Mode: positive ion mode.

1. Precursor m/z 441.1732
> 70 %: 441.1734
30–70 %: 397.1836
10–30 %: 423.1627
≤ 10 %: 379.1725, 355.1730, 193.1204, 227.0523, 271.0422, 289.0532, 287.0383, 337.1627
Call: C19H30NaO10+; most likely C19H30O10 as [M+Na]+. No structure assigned. (p = 0.99). RT 4.8 min.
Structure candidates for C19H30O10 [M+Na]+, most likely first: CC(C)C1=CC(OC2OC(COC(=O)CC(=O)O)C(O)C(O)C2O)C(C)(O)CC1: 12% | C=CC(C)(O)CCC=C(C)COC1OC(COC(=O)CC(=O)O)C(O)C(O)C1O (in silico): 8% | none of these: 80%
Annotated peaks: 193.1204 = C10H18NaO2+ | 227.0523 = C8H12NaO6+ | 271.0422 = C9H12NaO8+ loss of C10H18O2 | 355.1730 = C16H28NaO7+ loss of C3H2O3 | 379.1725 = C18H28NaO7+ loss of CH2O3 | 397.1836 = C18H30NaO8+ loss of CO2 | 423.1627 = C19H28NaO9+ loss of H2O | 441.1734 = precursor

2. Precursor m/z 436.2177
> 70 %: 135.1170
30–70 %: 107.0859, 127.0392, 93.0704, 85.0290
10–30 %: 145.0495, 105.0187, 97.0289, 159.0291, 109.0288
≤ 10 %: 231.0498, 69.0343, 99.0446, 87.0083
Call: C19H34NO10+; most likely C19H30O10 as [M+NH4]+. No structure assigned. (p = 0.99). RT 4.8 min.
Structure candidates for C19H30O10 [M+NH4]+, most likely first: CC(C)C1=CC(OC2OC(COC(=O)CC(=O)O)C(O)C(O)C2O)C(C)(O)CC1: 11% | CC(C)C1=C(OC2OC(COC(=O)CC(=O)O)C(O)C(O)C2O)CC(C)(O)CC1: 4% | none of these: 85%
Annotated peaks: 69.0343 = C4H5O+ | 85.0290 = C4H5O2+ | 87.0083 = C3H3O3+ | 93.0704 = C7H9+ | 97.0289 = C5H5O2+ | 99.0446 = C5H7O2+ | 105.0187 = C3H5O4+ | 107.0859 = C8H11+ | 109.0288 = C6H5O2+ | 127.0392 = C6H7O3+ | 135.1170 = C10H15+ | 145.0495 = C6H9O4+ | 159.0291 = C6H7O5+ | 231.0498 = C9H11O7+

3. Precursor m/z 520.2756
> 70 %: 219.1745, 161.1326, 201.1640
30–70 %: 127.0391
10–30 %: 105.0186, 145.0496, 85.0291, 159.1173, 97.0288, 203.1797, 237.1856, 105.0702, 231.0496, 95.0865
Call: C24H42NO11+; most likely C24H38O11 as [M+NH4]+. No structure assigned. (p = 0.99). RT 4.8 min.
Annotated peaks: 85.0291 = C4H5O2+ | 95.0865 = C7H11+ | 97.0288 = C5H5O2+ | 105.0186 = C3H5O4+ | 105.0702 = C8H9+ | 127.0391 = C6H7O3+ | 145.0496 = C6H9O4+ | 159.1173 = C12H15+ | 161.1326 = C12H17+ | 201.1640 = C15H21+ | 203.1797 = C15H23+ | 219.1745 = C15H23O+ | 231.0496 = C9H11O7+ | 237.1856 = C15H25O2+

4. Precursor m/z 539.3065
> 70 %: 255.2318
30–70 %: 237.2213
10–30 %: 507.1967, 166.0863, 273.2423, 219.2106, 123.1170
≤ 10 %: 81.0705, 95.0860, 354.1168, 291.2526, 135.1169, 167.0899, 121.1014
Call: C25H47O12+; most likely C25H46O12 as [M+H]+. No structure assigned. (p = 0.94). RT 4.8 min.
Annotated peaks: 81.0705 = C6H9+ | 95.0860 = C7H11+ | 121.1014 = C9H13+ | 123.1170 = C9H15+ | 135.1169 = C10H15+ | 219.2106 = C16H27+ | 237.2213 = C16H29O+ | 255.2318 = C16H31O2+ | 273.2423 = C16H33O3+ | 291.2526 = C16H35O4+

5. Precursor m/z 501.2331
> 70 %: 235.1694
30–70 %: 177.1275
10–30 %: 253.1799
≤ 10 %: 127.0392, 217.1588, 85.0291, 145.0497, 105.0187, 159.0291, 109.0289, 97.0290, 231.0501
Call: The ion is C24H37O11+. (p = 0.97). RT 4.8 min.
Annotated peaks: 85.0291 = C4H5O2+ | 127.0392 = C6H7O3+ | 145.0497 = C6H9O4+ | 177.1275 = C12H17O+ | 217.1588 = C15H21O+ | 235.1694 = C15H23O2+ | 253.1799 = C15H25O3+

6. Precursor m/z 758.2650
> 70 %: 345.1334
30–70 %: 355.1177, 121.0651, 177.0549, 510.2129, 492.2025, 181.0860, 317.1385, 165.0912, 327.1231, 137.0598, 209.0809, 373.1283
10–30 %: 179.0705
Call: Ion formula probably C37H44NO16+. (p = 0.81). RT 4.9 min.
Annotated peaks: 121.0651 = C8H9O+ | 137.0598 = C8H9O2+ | 165.0912 = C10H13O2+ | 177.0549 = C10H9O3+ | 179.0705 = C10H11O3+ | 181.0860 = C10H13O3+ | 209.0809 = C11H13O4+ | 317.1385 = C18H21O5+ | 327.1231 = C19H19O5+ | 345.1334 = C19H21O6+ | 355.1177 = C20H19O6+ | 373.1283 = C20H21O7+ | 492.2025 = C28H30NO7+ | 510.2129 = C28H32NO8+

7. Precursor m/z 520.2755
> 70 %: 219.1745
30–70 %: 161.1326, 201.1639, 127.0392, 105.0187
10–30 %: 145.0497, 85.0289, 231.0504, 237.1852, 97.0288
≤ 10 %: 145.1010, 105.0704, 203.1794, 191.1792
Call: C24H42NO11+; most likely C24H38O11 as [M+NH4]+. No structure assigned. (p = 0.99). RT 4.9 min.
Annotated peaks: 85.0289 = C4H5O2+ | 97.0288 = C5H5O2+ | 105.0187 = C3H5O4+ | 105.0704 = C8H9+ | 127.0392 = C6H7O3+ | 145.0497 = C6H9O4+ | 145.1010 = C11H13+ | 161.1326 = C12H17+ | 191.1792 = C14H23+ | 201.1639 = C15H21+ | 203.1794 = C15H23+ | 219.1745 = C15H23O+ | 231.0504 = C9H11O7+ | 237.1852 = C15H25O2+

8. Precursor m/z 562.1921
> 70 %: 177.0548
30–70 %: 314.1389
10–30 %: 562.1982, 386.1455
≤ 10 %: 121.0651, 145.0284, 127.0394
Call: The ion is C27H32NO12+. Class: Organooxygen compounds. (p = 1.00). RT 4.9 min.
Annotated peaks: 121.0651 = C8H9O+ | 127.0394 = C6H7O3+ | 145.0284 = C9H5O2+ | 177.0548 = C10H9O3+ | 314.1389 = C18H20NO4+ | 386.1455 = C17H24NO9+ loss of C10H8O3 | 562.1982 = precursor

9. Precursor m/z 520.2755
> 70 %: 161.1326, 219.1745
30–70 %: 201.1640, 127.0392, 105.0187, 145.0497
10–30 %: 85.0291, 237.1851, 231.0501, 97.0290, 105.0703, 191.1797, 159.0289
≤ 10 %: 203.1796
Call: C24H42NO11+; most likely C24H38O11 as [M+NH4]+. No structure assigned. (p = 0.99). RT 4.9 min.
Annotated peaks: 85.0291 = C4H5O2+ | 97.0290 = C5H5O2+ | 105.0187 = C3H5O4+ | 105.0703 = C8H9+ | 127.0392 = C6H7O3+ | 145.0497 = C6H9O4+ | 159.0289 = C6H7O5+ | 161.1326 = C12H17+ | 191.1797 = C14H23+ | 201.1640 = C15H21+ | 203.1796 = C15H23+ | 219.1745 = C15H23O+ | 231.0501 = C9H11O7+ | 237.1851 = C15H25O2+

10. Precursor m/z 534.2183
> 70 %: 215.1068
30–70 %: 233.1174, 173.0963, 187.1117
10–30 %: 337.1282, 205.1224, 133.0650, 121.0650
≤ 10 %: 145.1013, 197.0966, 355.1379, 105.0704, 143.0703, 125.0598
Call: C23H36NO13+; most likely C23H32O13 as [M+NH4]+. No structure assigned. (p = 1.00). RT 4.9 min.
Annotated peaks: 105.0704 = C8H9+ | 121.0650 = C8H9O+ | 125.0598 = C7H9O2+ | 133.0650 = C9H9O+ | 143.0703 = C7H11O3+ | 145.1013 = C11H13+ | 173.0963 = C12H13O+ | 187.1117 = C13H15O+ | 197.0966 = C14H13O+ | 205.1224 = C13H17O2+ | 215.1068 = C14H15O2+ | 233.1174 = C14H17O3+ | 337.1282 = C17H21O7+ loss of C6H15NO6 | 355.1379 = C17H23O8+ loss of C6H13NO5

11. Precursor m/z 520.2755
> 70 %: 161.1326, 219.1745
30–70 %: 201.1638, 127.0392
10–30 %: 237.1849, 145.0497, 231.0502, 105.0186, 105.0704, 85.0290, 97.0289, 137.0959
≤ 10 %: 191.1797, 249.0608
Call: C24H42NO11+; most likely C24H38O11 as [M+NH4]+. No structure assigned. (p = 0.99). RT 4.9 min.
Annotated peaks: 85.0290 = C4H5O2+ | 97.0289 = C5H5O2+ | 105.0186 = C3H5O4+ | 105.0704 = C8H9+ | 127.0392 = C6H7O3+ | 137.0959 = C9H13O+ | 145.0497 = C6H9O4+ | 161.1326 = C12H17+ | 191.1797 = C14H23+ | 201.1638 = C15H21+ | 219.1745 = C15H23O+ | 231.0502 = C9H11O7+ | 237.1849 = C15H25O2+ | 249.0608 = C9H13O8+

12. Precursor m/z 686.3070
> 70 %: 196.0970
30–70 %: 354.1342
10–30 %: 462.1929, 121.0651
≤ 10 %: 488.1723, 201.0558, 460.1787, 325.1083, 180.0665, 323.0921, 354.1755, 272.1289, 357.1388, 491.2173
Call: Unknown. RT 4.9 min.

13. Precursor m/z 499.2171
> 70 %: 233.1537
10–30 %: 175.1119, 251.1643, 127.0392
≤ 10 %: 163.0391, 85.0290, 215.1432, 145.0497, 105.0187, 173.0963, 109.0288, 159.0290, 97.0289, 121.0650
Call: The ion is C24H35O11+. (p = 1.00). RT 4.9 min.
Annotated peaks: 85.0290 = C4H5O2+ | 105.0187 = C3H5O4+ | 127.0392 = C6H7O3+ | 145.0497 = C6H9O4+ | 163.0391 = C9H7O3+ | 175.1119 = C12H15O+ | 215.1432 = C15H19O+ | 233.1537 = C15H21O2+ | 251.1643 = C15H23O3+

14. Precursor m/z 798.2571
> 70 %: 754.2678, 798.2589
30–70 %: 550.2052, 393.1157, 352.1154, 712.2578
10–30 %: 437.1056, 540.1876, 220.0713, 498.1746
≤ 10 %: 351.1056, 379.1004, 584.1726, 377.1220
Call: C37H45NNaO17+; most likely C37H45NO17 as [M+Na]+. No structure assigned. Class: Lignan glycosides. (p = 0.96). RT 4.9 min.
Annotated peaks: 220.0713 = C10H13NaO4+• | 351.1056 = C15H20NaO8+ | 352.1154 = C18H19NNaO5+ | 377.1220 = C17H22NaO8+ | 379.1004 = C16H20NaO9+ | 393.1157 = C17H22NaO9+ | 437.1056 = C18H22NaO11+ | 498.1746 = C24H29NNaO9+ | 540.1876 = C28H30NO10+ | 550.2052 = C28H33NNaO9+ | 712.2578 = C34H43NNaO14+ loss of C3H2O3 | 754.2678 = C36H45NNaO15+ loss of CO2 | 798.2589 = precursor

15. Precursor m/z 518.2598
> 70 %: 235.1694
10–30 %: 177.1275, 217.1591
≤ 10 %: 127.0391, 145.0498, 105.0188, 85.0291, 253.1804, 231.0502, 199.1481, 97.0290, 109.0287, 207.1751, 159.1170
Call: C24H40NO11+; most likely C24H36O11 as [M+NH4]+. No structure assigned. Class: Prenol lipids. (p = 0.95). RT 4.9 min.
Annotated peaks: 85.0291 = C4H5O2+ | 105.0188 = C3H5O4+ | 127.0391 = C6H7O3+ | 145.0498 = C6H9O4+ | 177.1275 = C12H17O+ | 217.1591 = C15H21O+ | 231.0502 = C9H11O7+ | 235.1694 = C15H23O2+ | 253.1804 = C15H25O3+

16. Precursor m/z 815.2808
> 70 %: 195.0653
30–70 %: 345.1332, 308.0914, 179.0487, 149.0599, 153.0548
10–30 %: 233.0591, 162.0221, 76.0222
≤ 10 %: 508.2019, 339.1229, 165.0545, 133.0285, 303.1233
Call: No annotation. RT 4.9 min.

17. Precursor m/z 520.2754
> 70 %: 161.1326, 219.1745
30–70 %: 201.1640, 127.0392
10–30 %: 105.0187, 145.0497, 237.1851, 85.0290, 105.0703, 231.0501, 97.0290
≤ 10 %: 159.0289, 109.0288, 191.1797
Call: C24H42NO11+; most likely C24H38O11 as [M+NH4]+. No structure assigned. (p = 0.99). RT 4.9 min.
Annotated peaks: 85.0290 = C4H5O2+ | 97.0290 = C5H5O2+ | 105.0187 = C3H5O4+ | 105.0703 = C8H9+ | 109.0288 = C6H5O2+ | 127.0392 = C6H7O3+ | 145.0497 = C6H9O4+ | 159.0289 = C6H7O5+ | 161.1326 = C12H17+ | 191.1797 = C14H23+ | 201.1640 = C15H21+ | 219.1745 = C15H23O+ | 231.0501 = C9H11O7+ | 237.1851 = C15H25O2+

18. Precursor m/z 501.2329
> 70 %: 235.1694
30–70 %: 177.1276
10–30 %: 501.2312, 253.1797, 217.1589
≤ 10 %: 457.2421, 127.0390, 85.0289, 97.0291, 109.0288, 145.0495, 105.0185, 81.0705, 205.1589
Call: The ion is C24H37O11+. (p = 0.97). RT 5.0 min.
Annotated peaks: 85.0289 = C4H5O2+ | 97.0291 = C5H5O2+ | 127.0390 = C6H7O3+ | 177.1276 = C12H17O+ | 217.1589 = C15H21O+ | 235.1694 = C15H23O2+ | 253.1797 = C15H25O3+ | 501.2312 = precursor

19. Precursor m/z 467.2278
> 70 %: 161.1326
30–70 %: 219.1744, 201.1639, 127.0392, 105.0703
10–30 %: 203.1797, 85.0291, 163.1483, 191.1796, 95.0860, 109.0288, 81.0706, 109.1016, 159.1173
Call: The ion is C24H35O9+. Class: Prenol lipids. (p = 0.93). RT 5.0 min.
Annotated peaks: 81.0706 = C6H9+ | 85.0291 = C4H5O2+ | 95.0860 = C7H11+ | 105.0703 = C8H9+ | 109.0288 = C6H5O2+ | 109.1016 = C8H13+ | 127.0392 = C6H7O3+ | 159.1173 = C12H15+ | 161.1326 = C12H17+ | 163.1483 = C12H19+ | 191.1796 = C14H23+ | 201.1639 = C15H21+ | 203.1797 = C15H23+ | 219.1744 = C15H23O+

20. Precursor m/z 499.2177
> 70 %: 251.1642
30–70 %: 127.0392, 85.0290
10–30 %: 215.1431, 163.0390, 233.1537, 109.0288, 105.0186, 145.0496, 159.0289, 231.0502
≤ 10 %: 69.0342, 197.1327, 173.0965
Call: The ion is C24H35O11+. Class: Prenol lipids. (p = 0.99). RT 5.0 min.
Annotated peaks: 69.0342 = C4H5O+ | 85.0290 = C4H5O2+ | 105.0186 = C3H5O4+ | 109.0288 = C6H5O2+ | 127.0392 = C6H7O3+ | 145.0496 = C6H9O4+ | 159.0289 = C6H7O5+ | 163.0390 = C9H7O3+ | 173.0965 = C12H13O+ | 197.1327 = C15H17+ | 215.1431 = C15H19O+ | 231.0502 = C9H11O7+ | 233.1537 = C15H21O2+ | 251.1642 = C15H23O3+

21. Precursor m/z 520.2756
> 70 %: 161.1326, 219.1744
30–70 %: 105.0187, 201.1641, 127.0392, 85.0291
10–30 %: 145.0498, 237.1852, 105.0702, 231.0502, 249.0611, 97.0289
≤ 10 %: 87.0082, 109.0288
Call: C24H42NO11+; most likely C24H38O11 as [M+NH4]+. No structure assigned. (p = 0.99). RT 5.0 min.
Annotated peaks: 85.0291 = C4H5O2+ | 87.0082 = C3H3O3+ | 97.0289 = C5H5O2+ | 105.0187 = C3H5O4+ | 105.0702 = C8H9+ | 109.0288 = C6H5O2+ | 127.0392 = C6H7O3+ | 145.0498 = C6H9O4+ | 161.1326 = C12H17+ | 201.1641 = C15H21+ | 219.1744 = C15H23O+ | 231.0502 = C9H11O7+ | 237.1852 = C15H25O2+ | 249.0611 = C9H13O8+

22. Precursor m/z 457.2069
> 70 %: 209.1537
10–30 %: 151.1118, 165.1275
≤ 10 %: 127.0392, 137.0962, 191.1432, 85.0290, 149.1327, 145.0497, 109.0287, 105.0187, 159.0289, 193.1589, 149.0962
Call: The ion is C22H33O10+. Class: Fatty Acyls. (p = 0.99). RT 5.0 min.
Annotated peaks: 85.0290 = C4H5O2+ | 127.0392 = C6H7O3+ | 137.0962 = C9H13O+ | 149.1327 = C11H17+ | 151.1118 = C10H15O+ | 165.1275 = C11H17O+ | 191.1432 = C13H19O+ | 209.1537 = C13H21O2+

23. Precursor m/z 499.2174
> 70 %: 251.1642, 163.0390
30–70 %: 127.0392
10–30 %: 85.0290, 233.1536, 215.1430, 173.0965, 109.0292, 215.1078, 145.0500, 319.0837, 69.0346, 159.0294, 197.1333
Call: C24H35O11+; most likely C24H34O11 as [M+H]+. No structure assigned. (p = 0.97). RT 5.0 min.
Annotated peaks: 69.0346 = C4H5O+ | 85.0290 = C4H5O2+ | 109.0292 = C6H5O2+ | 127.0392 = C6H7O3+ | 145.0500 = C6H9O4+ | 159.0294 = C6H7O5+ | 163.0390 = C9H7O3+ | 173.0965 = C12H13O+ | 197.1333 = C15H17+ | 215.1078 = C14H15O2+ | 215.1430 = C15H19O+ | 233.1536 = C15H21O2+ | 251.1642 = C15H23O3+

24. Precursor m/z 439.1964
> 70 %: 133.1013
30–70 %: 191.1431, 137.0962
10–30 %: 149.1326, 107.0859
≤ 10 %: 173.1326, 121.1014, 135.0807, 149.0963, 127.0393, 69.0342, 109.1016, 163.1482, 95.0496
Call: The ion is C22H31O9+. (p = 0.94). RT 5.0 min.
Annotated peaks: 107.0859 = C8H11+ | 121.1014 = C9H13+ | 127.0393 = C6H7O3+ | 133.1013 = C10H13+ | 135.0807 = C9H11O+ | 137.0962 = C9H13O+ | 149.0963 = C10H13O+ | 149.1326 = C11H17+ | 173.1326 = C13H17+ | 191.1431 = C13H19O+

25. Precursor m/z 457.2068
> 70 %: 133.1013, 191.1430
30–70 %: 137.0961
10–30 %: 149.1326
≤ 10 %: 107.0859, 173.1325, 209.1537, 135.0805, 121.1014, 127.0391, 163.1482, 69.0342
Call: The ion is C22H33O10+. Class: Fatty Acyls. (p = 1.00). RT 5.0 min.
Annotated peaks: 107.0859 = C8H11+ | 133.1013 = C10H13+ | 135.0805 = C9H11O+ | 137.0961 = C9H13O+ | 149.1326 = C11H17+ | 173.1325 = C13H17+ | 191.1430 = C13H19O+ | 209.1537 = C13H21O2+

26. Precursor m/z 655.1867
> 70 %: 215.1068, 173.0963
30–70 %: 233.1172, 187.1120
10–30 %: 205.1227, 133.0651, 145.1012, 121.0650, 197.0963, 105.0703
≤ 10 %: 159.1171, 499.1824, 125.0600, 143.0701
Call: Ion formula probably C29H35O17+. (p = 0.59). RT 5.0 min.
Annotated peaks: 105.0703 = C8H9+ | 121.0650 = C8H9O+ | 125.0600 = C7H9O2+ | 133.0651 = C9H9O+ | 143.0701 = C7H11O3+ | 145.1012 = C11H13+ | 159.1171 = C12H15+ | 173.0963 = C12H13O+ | 187.1120 = C13H15O+ | 197.0963 = C14H13O+ | 205.1227 = C13H17O2+ | 215.1068 = C14H15O2+ | 233.1172 = C14H17O3+ | 499.1824 = C23H31O12+ loss of C6H4O5

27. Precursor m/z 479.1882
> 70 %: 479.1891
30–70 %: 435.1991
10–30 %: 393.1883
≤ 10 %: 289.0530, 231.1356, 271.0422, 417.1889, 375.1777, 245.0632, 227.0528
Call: C22H32NaO10+; most likely C22H32O10 as [M+Na]+. No structure assigned. (p = 0.97). RT 5.0 min.
Structure candidates for C22H32O10 [M+Na]+, most likely first: CC1=CC(=O)CC(C)(C)C1C=CC(C)OC1OC(COC(=O)CC(=O)O)C(O)C(O)C1O (in silico): 16% | none of these: 84%
Annotated peaks: 231.1356 = C13H20NaO2+ | 271.0422 = C9H12NaO8+ | 289.0530 = C9H14NaO9+ loss of C13H18O | 393.1883 = C19H30NaO7+ loss of C3H2O3 | 417.1889 = C21H30NaO7+ loss of CH2O3 | 435.1991 = C21H32NaO8+ loss of CO2 | 479.1891 = precursor

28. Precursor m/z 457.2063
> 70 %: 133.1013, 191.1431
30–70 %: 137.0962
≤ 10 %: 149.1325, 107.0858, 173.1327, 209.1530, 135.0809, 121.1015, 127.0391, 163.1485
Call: The ion is C22H33O10+. Class: Fatty Acyls. (p = 1.00). RT 5.0 min.
Annotated peaks: 107.0858 = C8H11+ | 133.1013 = C10H13+ | 135.0809 = C9H11O+ | 137.0962 = C9H13O+ | 149.1325 = C11H17+ | 173.1327 = C13H17+ | 191.1431 = C13H19O+ | 209.1530 = C13H21O2+

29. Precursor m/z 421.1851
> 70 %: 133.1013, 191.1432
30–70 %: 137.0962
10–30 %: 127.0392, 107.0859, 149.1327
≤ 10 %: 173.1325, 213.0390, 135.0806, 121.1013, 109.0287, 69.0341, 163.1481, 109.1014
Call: The ion is C22H29O8+. (p = 0.93). RT 5.0 min.
Annotated peaks: 107.0859 = C8H11+ | 109.0287 = C6H5O2+ | 121.1013 = C9H13+ | 127.0392 = C6H7O3+ | 133.1013 = C10H13+ | 135.0806 = C9H11O+ | 137.0962 = C9H13O+ | 149.1327 = C11H17+ | 173.1325 = C13H17+ | 191.1432 = C13H19O+ | 213.0390 = C9H9O6+

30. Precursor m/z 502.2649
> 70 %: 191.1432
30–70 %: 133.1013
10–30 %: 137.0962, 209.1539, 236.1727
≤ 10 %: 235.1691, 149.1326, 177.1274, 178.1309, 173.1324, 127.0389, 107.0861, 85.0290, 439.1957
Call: C24H40NO10+; most likely C24H36O10 as [M+NH4]+. No structure assigned. Class: Fatty Acyls. (p = 0.98). RT 5.0 min.
Annotated peaks: 133.1013 = C10H13+ | 137.0962 = C9H13O+ | 149.1326 = C11H17+ | 173.1324 = C13H17+ | 177.1274 = C12H17O+ | 191.1432 = C13H19O+ | 209.1539 = C13H21O2+ | 235.1691 = C15H23O2+

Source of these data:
Organism listed for the study: Viridiplantae
Acquired on: Orbitrap Fusion
Study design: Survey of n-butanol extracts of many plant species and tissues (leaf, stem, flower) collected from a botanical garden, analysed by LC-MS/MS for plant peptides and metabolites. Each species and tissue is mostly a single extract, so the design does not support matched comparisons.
Setting: botanical garden, adult live plants
Title: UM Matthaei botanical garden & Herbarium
Tags: Plant peptides
